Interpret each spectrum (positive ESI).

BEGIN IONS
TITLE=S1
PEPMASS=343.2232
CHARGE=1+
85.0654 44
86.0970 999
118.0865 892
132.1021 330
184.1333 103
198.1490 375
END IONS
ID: Ion C17H31N2O5+, likely [M+H]+ of C17H30N2O5; structure open. Class: Carboxylic acids and derivatives. Estimated probability 1.00. Observed at 354 s.
Fragment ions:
  198.1490 C11H20NO2+
  184.1333 C10H18NO2+
  132.1021 C6H14NO2+
  118.0865 C5H12NO2+
  86.0970 C5H12N+
  85.0654 C5H9O+
Chance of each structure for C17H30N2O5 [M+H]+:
  CC(C)CC(=O)C(=O)NC(CC(C)C)C(=O)NC(C(=O)O)C(C)C (in silico): 7%
  CCC(C)C(=O)C(=O)NC(CC(C)C)C(=O)NC(C(=O)O)C(C)C (in silico): 3%
  none of these: 90%

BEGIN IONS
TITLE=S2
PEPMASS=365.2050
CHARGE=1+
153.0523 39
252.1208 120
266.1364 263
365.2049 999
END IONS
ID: Ion C17H30N2NaO5+, likely [M+Na]+ of C17H30N2O5; structure open. Class: Carboxylic acids and derivatives. Estimated probability 1.00. Observed at 354 s.
Fragment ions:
  365.2049 C17H30N2NaO5+ precursor
  266.1364 C12H21NNaO4+ loss of C5H9NO
  252.1208 C11H19NNaO4+
  153.0523 C6H10NaO3+
Chance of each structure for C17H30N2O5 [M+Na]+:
  CC(C)CC(=O)C(=O)NC(CC(C)C)C(=O)NC(C(=O)O)C(C)C (in silico): 10%
  CCC(C)C(NC(=O)C(=O)CC(C)C)C(=O)NC(C(=O)O)C(C)C (in silico): 6%
  none of these: 84%

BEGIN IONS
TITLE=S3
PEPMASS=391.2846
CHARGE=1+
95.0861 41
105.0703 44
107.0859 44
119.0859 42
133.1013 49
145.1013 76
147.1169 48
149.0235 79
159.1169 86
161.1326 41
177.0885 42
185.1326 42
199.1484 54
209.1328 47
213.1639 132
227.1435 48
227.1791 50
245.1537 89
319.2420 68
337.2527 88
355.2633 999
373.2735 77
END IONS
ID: C24H40O5, seen as [M+H-H2O]+. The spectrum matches cholic acid, CC(CCC(=O)O)C1CCC2C3C(O)CC4CC(O)CCC4(C)C3CC(O)C12C (MSI level 2). The spectrum does not separate it from 1,3,12-Trihydroxycholan-24-oic acid (CC(CCC(=O)O)C1CCC2C3CCC4CC(O)CC(O)C4(C)C3CC(O)C12C). Observed at 354 s.
Fragment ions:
  373.2735 C24H37O3+ loss of H2O
  355.2633 C24H35O2+ loss of 2 H2O
  337.2527 C24H33O+ loss of 3 H2O
  319.2420 C24H31+ loss of H8O4
  245.1537 C16H21O2+
  227.1791 C17H23+
  213.1639 C16H21+
  209.1328 C16H17+
  199.1484 C15H19+
  185.1326 C14H17+
  161.1326 C12H17+
  159.1169 C12H15+
  149.0235 C8H5O3+
  147.1169 C11H15+
  145.1013 C11H13+
  133.1013 C10H13+
  119.0859 C9H11+
  107.0859 C8H11+
  105.0703 C8H9+
  95.0861 C7H11+

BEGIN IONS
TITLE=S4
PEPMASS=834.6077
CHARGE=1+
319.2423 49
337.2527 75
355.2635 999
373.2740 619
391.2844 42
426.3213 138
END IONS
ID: Composition C48H84NO10+; not identified further. Estimated probability 0.95. Observed at 354 s.
Fragment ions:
  426.3213 C24H44NO5+
  391.2844 C24H39O4+
  373.2740 C24H37O3+
  355.2635 C24H35O2+
  337.2527 C24H33O+
  319.2423 C24H31+

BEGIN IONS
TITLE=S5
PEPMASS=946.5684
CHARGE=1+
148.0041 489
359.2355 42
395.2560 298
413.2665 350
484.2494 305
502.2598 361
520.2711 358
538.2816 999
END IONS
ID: Unassigned. Observed at 355 s.

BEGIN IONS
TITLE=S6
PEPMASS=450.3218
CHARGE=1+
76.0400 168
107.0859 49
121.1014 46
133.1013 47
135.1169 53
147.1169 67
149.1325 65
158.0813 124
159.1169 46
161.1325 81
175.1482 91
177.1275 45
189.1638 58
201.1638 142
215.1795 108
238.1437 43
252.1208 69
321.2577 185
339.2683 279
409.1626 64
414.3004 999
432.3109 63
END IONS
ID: Neutral formula C26H43NO5 ([M+H]+); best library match Glycoursodeoxycholic acid, SMILES CC(CCC(=O)NCC(=O)O)C1CCC2C3C(O)CC4CC(O)CCC4(C)C3CCC12C. Could also be glycodeoxycholic acid (CC(CCC(=O)NCC(=O)O)C1CCC2C3CCC4CC(O)CCC4(C)C3CC(O)C12C). Compound class: Lipids and lipid-like molecules > Steroids and steroid derivatives. Observed at 358 s.
Fragment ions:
  432.3109 C26H42NO4+ loss of H2O
  414.3004 C26H40NO3+ loss of 2 H2O
  339.2683 C24H35O+
  321.2577 C24H33+
  238.1437 C13H20NO3+
  215.1795 C16H23+
  201.1638 C15H21+
  189.1638 C14H21+
  177.1275 C12H17O+
  175.1482 C13H19+
  161.1325 C12H17+
  159.1169 C12H15+
  158.0813 C7H12NO3+
  149.1325 C11H17+
  147.1169 C11H15+
  135.1169 C10H15+
  133.1013 C10H13+
  121.1014 C9H13+
  107.0859 C8H11+
  76.0400 C2H6NO2+

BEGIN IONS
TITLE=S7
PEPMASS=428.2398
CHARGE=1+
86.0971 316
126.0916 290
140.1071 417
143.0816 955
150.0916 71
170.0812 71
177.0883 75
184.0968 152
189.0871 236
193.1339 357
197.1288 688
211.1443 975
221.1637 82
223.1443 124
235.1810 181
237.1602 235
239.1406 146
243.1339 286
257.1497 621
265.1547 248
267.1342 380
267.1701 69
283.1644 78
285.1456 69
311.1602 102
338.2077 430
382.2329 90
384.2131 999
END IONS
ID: Level 4: C20H33N3O7 | [M+H]+. Observed at 360 s.
Fragment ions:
  384.2131 C18H30N3O6+ loss of C2H4O
  382.2329 C19H32N3O5+ loss of CH2O2
  338.2077 C17H28N3O4+ loss of C3H6O3
  311.1602 C15H23N2O5+
  285.1456 C13H21N2O5+
  267.1701 C14H23N2O3+
  267.1342 C13H19N2O4+
  265.1547 C14H21N2O3+
  257.1497 C12H21N2O4+
  243.1339 C11H19N2O4+
  237.1602 C13H21N2O2+
  235.1810 C14H23N2O+
  223.1443 C12H19N2O2+
  211.1443 C11H19N2O2+
  197.1288 C10H17N2O2+
  193.1339 C11H17N2O+
  189.0871 C7H13N2O4+
  184.0968 C9H14NO3+
  170.0812 C8H12NO3+
  150.0916 C9H12NO+
  143.0816 C6H11N2O2+
  140.1071 C8H14NO+
  126.0916 C7H12NO+
  86.0971 C5H12N+

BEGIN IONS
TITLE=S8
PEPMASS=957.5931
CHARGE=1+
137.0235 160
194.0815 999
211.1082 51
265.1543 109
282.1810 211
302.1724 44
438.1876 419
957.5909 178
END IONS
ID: No confident match or formula. Observed at 361 s.

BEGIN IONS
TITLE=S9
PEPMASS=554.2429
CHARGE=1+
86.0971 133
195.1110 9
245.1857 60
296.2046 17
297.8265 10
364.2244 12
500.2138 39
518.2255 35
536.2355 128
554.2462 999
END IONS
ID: Unassigned. Observed at 361 s.

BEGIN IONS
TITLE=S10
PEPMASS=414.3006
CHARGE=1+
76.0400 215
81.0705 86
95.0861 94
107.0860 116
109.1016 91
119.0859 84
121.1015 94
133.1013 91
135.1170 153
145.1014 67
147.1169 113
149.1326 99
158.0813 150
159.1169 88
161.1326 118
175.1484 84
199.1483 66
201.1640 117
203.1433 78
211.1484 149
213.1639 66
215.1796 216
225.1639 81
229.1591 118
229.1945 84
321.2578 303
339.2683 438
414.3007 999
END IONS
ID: Composition C26H40NO3+; not identified further. Class: Steroids and steroid derivatives. Estimated probability 1.00. Observed at 363 s.
Fragment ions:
  414.3007 C26H40NO3+ precursor
  339.2683 C24H35O+ loss of C2H5NO2
  321.2578 C24H33+ loss of C2H7NO3
  229.1945 C17H25+
  229.1591 C16H21O+
  225.1639 C17H21+
  215.1796 C16H23+
  213.1639 C16H21+
  211.1484 C16H19+
  203.1433 C14H19O+
  201.1640 C15H21+
  199.1483 C15H19+
  175.1484 C13H19+
  161.1326 C12H17+
  159.1169 C12H15+
  158.0813 C7H12NO3+
  149.1326 C11H17+
  147.1169 C11H15+
  145.1014 C11H13+
  135.1170 C10H15+
  133.1013 C10H13+
  121.1015 C9H13+
  119.0859 C9H11+
  109.1016 C8H13+
  107.0860 C8H11+
  95.0861 C7H11+
  81.0705 C6H9+
  76.0400 C2H6NO2+

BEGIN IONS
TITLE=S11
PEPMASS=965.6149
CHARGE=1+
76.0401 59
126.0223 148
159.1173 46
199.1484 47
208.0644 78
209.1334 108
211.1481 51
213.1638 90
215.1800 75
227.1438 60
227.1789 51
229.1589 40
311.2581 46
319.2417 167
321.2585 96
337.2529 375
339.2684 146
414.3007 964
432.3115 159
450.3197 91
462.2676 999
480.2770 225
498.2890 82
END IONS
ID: No confident match or formula. Observed at 364 s.

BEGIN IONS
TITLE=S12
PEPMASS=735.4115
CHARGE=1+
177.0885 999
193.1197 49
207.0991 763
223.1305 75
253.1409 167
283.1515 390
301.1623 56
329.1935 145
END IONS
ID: No confident match or formula. Observed at 365 s.

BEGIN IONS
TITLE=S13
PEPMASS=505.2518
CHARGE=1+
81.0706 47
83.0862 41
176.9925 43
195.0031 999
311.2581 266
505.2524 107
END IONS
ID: Ion C22H43NaO9P+, likely [M+Na]+ of C22H43O9P; structure open. Class: Glycerophospholipids. Estimated probability 0.99. Observed at 365 s.
Fragment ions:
  505.2524 C22H43NaO9P+ precursor
  311.2581 C19H35O3+
  195.0031 C3H9NaO6P+
  176.9925 C3H7NaO5P+
  83.0862 C6H11+
  81.0706 C6H9+

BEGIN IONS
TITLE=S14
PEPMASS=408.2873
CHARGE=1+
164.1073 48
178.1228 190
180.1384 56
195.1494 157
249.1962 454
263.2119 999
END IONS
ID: Composition C22H38N3O4+; not identified further. Class: Carboxylic acids and derivatives. Estimated probability 0.96. Observed at 365 s.
Fragment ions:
  263.2119 C16H27N2O+
  249.1962 C15H25N2O+
  195.1494 C11H19N2O+
  180.1384 C11H18NO+
  178.1228 C11H16NO+
  164.1073 C10H14NO+

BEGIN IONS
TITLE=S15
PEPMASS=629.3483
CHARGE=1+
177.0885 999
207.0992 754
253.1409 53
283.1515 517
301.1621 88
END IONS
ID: Unassigned. Observed at 367 s.

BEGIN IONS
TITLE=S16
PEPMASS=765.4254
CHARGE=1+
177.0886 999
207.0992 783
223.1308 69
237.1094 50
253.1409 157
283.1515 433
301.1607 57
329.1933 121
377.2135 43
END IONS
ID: Unknown. Observed at 369 s.

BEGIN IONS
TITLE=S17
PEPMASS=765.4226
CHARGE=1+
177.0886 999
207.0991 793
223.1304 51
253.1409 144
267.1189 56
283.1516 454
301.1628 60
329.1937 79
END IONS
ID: Not annotated. Observed at 370 s.

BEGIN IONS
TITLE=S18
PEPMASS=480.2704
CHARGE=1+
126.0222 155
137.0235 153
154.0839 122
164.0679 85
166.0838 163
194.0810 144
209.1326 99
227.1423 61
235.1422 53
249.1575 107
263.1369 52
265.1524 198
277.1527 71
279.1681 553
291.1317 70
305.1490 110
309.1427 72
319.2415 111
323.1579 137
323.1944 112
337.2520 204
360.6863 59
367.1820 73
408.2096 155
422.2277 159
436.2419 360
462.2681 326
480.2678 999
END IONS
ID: Unassigned. Observed at 370 s.

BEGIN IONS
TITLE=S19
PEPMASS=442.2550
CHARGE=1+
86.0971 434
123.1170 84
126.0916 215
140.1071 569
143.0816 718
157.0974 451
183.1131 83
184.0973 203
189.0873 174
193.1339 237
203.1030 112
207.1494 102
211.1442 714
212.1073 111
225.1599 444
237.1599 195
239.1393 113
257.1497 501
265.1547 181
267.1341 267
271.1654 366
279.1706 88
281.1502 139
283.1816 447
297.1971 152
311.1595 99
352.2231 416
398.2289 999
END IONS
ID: Composition C21H36N3O7+; not identified further. Estimated probability 0.93. Observed at 370 s.
Fragment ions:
  398.2289 C19H32N3O6+ loss of C2H4O
  352.2231 C18H30N3O4+ loss of C3H6O3
  297.1971 C19H25N2O+
  283.1816 C18H23N2O+
  281.1502 C14H21N2O4+
  279.1706 C15H23N2O3+
  271.1654 C13H23N2O4+
  267.1341 C13H19N2O4+
  265.1547 C14H21N2O3+
  257.1497 C12H21N2O4+
  239.1393 C12H19N2O3+
  237.1599 C13H21N2O2+
  225.1599 C12H21N2O2+
  212.1073 C14H14NO+
  211.1442 C11H19N2O2+
  207.1494 C12H19N2O+
  203.1030 C8H15N2O4+
  193.1339 C11H17N2O+
  189.0873 C7H13N2O4+
  184.0973 C9H14NO3+
  183.1131 C9H15N2O2+
  157.0974 C7H13N2O2+
  143.0816 C6H11N2O2+
  140.1071 C8H14NO+
  126.0916 C7H12NO+
  123.1170 C9H15+
  86.0971 C5H12N+

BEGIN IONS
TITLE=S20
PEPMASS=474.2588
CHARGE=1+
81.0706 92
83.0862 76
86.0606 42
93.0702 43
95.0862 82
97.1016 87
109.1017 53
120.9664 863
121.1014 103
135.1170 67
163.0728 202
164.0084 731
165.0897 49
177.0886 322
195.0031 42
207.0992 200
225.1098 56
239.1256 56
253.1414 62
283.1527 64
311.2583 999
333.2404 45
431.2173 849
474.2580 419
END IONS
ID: Ion C21H42NNaO7P+, likely [M+Na]+ of C21H42NO7P; structure open. Class: Glycerophospholipids. Estimated probability 0.97. Observed at 373 s.
Fragment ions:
  474.2580 C21H42NNaO7P+ precursor
  431.2173 C19H37NaO7P+ loss of C2H5N
  333.2404 C19H34NaO3+
  311.2583 C19H35O3+
  253.1414 C12H22NaO4+
  239.1256 C11H20NaO4+
  225.1098 C10H18NaO4+
  207.0992 C10H16NaO3+
  195.0031 C3H9NaO6P+
  177.0886 C9H14NaO2+
  165.0897 C8H14NaO2+
  164.0084 C2H8NNaO4P+
  163.0728 C8H12NaO2+
  135.1170 C10H15+
  121.1014 C9H13+
  109.1017 C8H13+
  97.1016 C7H13+
  95.0862 C7H11+
  93.0702 C7H9+
  86.0606 C4H8NO+
  83.0862 C6H11+
  81.0706 C6H9+

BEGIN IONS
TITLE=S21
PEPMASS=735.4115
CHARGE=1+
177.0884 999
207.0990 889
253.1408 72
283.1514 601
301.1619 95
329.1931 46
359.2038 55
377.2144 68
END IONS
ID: Unknown. Observed at 379 s.

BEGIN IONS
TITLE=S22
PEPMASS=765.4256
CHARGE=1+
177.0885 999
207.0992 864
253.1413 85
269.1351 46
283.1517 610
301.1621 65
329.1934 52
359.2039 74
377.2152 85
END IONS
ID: No confident match or formula. Observed at 382 s.

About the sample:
Organism or sample type: Alteromonas
Acquired on: Q Exactive
Medium: iron-free medium
Genotype: wild type
Extract: PPL SPE, not acidified
Title: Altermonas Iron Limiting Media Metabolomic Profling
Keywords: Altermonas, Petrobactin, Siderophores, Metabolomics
